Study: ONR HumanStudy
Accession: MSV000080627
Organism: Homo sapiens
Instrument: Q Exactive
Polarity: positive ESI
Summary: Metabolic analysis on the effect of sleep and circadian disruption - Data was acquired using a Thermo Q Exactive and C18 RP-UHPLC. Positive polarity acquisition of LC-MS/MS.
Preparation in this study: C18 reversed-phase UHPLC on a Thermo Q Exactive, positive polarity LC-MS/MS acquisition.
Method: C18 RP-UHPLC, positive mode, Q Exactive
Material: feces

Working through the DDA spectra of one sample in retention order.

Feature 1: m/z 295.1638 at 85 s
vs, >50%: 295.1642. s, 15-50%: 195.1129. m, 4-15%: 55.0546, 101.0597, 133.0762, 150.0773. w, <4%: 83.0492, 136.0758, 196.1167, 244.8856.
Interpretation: Composition C15H23N2O4+; not identified further. Estimated probability 1.00.
Peak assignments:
- m/z 55.0546 C4H7+
- m/z 83.0492 C5H7O+
- m/z 101.0597 C5H9O2+
- m/z 133.0762 C8H9N2+
- m/z 136.0758 C8H10NO+
- m/z 150.0773 C5H12NO4+
- m/z 195.1129 C10H15N2O2+
- m/z 295.1642 C15H23N2O4+ precursor

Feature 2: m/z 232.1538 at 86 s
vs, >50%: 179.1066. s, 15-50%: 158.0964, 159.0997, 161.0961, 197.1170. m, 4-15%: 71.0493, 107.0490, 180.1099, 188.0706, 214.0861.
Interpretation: Likely formula C11H18O4 ([M+NH4]+, ion C11H22NO4+). Estimated probability 0.94.
Peak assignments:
- m/z 71.0493 C4H7O+
- m/z 107.0490 C7H7O+
- m/z 161.0961 C11H13O+
- m/z 179.1066 C11H15O2+
- m/z 197.1170 C11H17O3+

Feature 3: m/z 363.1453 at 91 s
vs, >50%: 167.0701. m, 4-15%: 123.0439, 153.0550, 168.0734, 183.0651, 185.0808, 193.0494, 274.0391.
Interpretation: Likely formula C19H22O7 ([M+H]+, ion C19H23O7+). Estimated probability 0.95.
Peak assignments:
- m/z 123.0439 C7H7O2+
- m/z 153.0550 C8H9O3+
- m/z 167.0701 C9H11O3+
- m/z 183.0651 C9H11O4+
- m/z 185.0808 C9H13O4+
- m/z 193.0494 C10H9O4+
